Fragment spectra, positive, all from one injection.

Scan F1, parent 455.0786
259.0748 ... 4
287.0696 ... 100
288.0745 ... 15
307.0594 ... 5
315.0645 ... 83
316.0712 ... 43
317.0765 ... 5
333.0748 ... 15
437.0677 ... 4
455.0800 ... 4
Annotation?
No annotation. Observed at 3.7 min.

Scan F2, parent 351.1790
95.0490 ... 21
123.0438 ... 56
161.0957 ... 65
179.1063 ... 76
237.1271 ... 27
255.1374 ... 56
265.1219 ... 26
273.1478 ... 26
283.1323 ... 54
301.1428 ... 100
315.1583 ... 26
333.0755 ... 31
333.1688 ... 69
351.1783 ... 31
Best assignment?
Likely formula C19H26O6 ([M+H]+, ion C19H27O6+). (p = 0.82). Observed at 3.8 min.
Possible structures for C19H26O6 [M+H]+ (probability): COC(=O)C(C)=CCCC(C)=CCC1(CC(=O)O)CC(=O)CCC1=O 7% | C=C(CCC(=O)O)C1CCC2(C)OC3=C(CC12)C(=O)C(OC)CC3O (in silico) 3% | none of these 90%
Peaks: 351.1783 = precursor | 333.1688 = C19H25O5+ (loss of H2O) | 315.1583 = C19H23O4+ (loss of 2 H2O) | 301.1428 = C18H21O4+ (loss of CH6O2) | 283.1323 = C18H19O3+ (loss of CH8O3) | 273.1478 = C17H21O3+ (loss of C2H6O3) | 265.1219 = C18H17O2+ (loss of CH10O4) | 255.1374 = C17H19O2+ (loss of C2H8O4) | 237.1271 = C17H17O+ | 179.1063 = C11H15O2+ | 161.0957 = C11H13O+ | 123.0438 = C7H7O2+ | 95.0490 = C6H7O+

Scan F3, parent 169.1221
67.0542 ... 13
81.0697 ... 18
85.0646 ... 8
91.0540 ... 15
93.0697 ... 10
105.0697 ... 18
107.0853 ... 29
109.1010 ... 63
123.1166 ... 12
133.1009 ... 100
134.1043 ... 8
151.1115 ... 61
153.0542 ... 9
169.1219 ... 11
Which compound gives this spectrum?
Likely formula C10H16O2 ([M+H]+, ion C10H17O2+). Likely class: Lactones. (p = 0.93). Observed at 3.8 min.
Peaks: 169.1219 = precursor | 151.1115 = C10H15O+ (loss of H2O) | 133.1009 = C10H13+ (loss of 2 H2O) | 123.1166 = C9H15+ (loss of CH2O2) | 109.1010 = C8H13+ (loss of C2H4O2) | 107.0853 = C8H11+ (loss of C2H6O2) | 105.0697 = C8H9+ (loss of C2H8O2) | 93.0697 = C7H9+ (loss of C3H8O2) | 91.0540 = C7H7+ (loss of C3H10O2) | 85.0646 = C5H9O+ (loss of C5H8O) | 81.0697 = C6H9+ (loss of C4H8O2) | 67.0542 = C5H7+

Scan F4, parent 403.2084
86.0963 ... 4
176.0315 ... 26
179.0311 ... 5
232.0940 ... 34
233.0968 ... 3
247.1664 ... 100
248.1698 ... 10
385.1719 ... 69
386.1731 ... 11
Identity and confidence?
No annotation. Observed at 3.8 min.

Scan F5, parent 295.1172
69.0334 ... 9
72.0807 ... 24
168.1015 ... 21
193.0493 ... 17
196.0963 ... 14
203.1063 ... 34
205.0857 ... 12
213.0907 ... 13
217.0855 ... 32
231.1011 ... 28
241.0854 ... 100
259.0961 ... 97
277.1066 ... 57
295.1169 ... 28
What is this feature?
Likely formula C15H18O6 ([M+H]+, ion C15H19O6+). (p = 0.97). Observed at 3.7 min.
Possible structures for C15H18O6 [M+H]+ (probability): COc1cc(O)c2c(c1)C1CC(O)C(O)CC1(C)OC2=O 29% | Scytalol A, COc1cc(O)c2c(c1)C(O)C1CC(C)(O)OCC1C2=O 3% | none of these 68%
Peaks: 295.1169 = precursor | 277.1066 = C15H17O5+ (loss of H2O) | 259.0961 = C15H15O4+ (loss of 2 H2O) | 241.0854 = C15H13O3+ (loss of 3 H2O) | 231.1011 = C14H15O3+ (loss of CH2O2 + H2O) | 217.0855 = C13H13O3+ (loss of C2H6O3) | 213.0907 = C14H13O2+ (loss of CH6O4) | 205.0857 = C12H13O3+ (loss of C3H6O3) | 203.1063 = C13H15O2+ (loss of C2H4O4) | 193.0493 = C10H9O4+ | 69.0334 = C4H5O+

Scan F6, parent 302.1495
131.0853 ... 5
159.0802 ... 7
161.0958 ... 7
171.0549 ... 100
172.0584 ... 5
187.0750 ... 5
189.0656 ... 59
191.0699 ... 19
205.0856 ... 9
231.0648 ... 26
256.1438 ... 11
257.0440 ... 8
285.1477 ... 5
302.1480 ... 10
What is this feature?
Likely formula C16H19N3O3 ([M+H]+, ion C16H20N3O3+). Likely class: Carboxylic acids and derivatives. (p = 0.99). Observed at 3.8 min.
Peaks: 302.1480 = precursor | 256.1438 = C15H18N3O+ (loss of CH2O2) | 205.0856 = C12H13O3+ (loss of C4H7N3) | 189.0656 = C10H9N2O2+ | 187.0750 = C12H11O2+ | 171.0549 = C10H7N2O+ | 161.0958 = C11H13O+ | 159.0802 = C11H11O+ | 131.0853 = C10H11+

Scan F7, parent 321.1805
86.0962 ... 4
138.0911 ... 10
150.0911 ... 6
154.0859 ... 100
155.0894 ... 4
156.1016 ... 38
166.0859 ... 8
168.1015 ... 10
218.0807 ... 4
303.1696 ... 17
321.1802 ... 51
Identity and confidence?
The ion is best explained as C17H25N2O4+. Observed at 3.7 min.
Peaks: 321.1802 = precursor | 303.1696 = C17H23N2O3+ (loss of H2O) | 168.1015 = C9H14NO2+ | 166.0859 = C9H12NO2+ | 156.1016 = C8H14NO2+ | 154.0859 = C8H12NO2+ | 150.0911 = C9H12NO+ | 138.0911 = C8H12NO+

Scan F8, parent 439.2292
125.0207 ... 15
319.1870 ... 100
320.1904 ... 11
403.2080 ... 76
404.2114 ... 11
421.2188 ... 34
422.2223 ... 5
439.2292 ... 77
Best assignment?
Likely formula C21H36O8 ([M+Na]+, ion C21H36NaO8+). (p = 0.95). Observed at 3.7 min.
Possible structures for C21H36O8 [M+Na]+ (probability): CC1CC2(CO2)C(O)C(C)C(O)C(C)C(=O)OC(C(C)O)C(C)C(O)C(C)C1=O 12% | CCC1OC(=O)C(C)C(O)C(C)C(=O)C(C)(O)CC(C)C(=O)C(C)C(O)C1(C)O (in silico) 4% | none of these 84%
Peaks: 439.2292 = precursor | 421.2188 = C21H34NaO7+ (loss of H2O) | 319.1870 = C17H28NaO4+ | 125.0207 = C4H6NaO3+

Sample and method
Source: Alternaria
Acquired on: Q Exactive
Preparation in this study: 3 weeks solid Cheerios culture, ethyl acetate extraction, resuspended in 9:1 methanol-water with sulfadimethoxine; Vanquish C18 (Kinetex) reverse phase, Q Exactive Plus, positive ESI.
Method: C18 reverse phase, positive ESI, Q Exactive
Extract: ethyl acetate
Material: fungal culture extract
Time: 3 weeks
Data set: Chemical and Genetic Fungal Diversity
Repository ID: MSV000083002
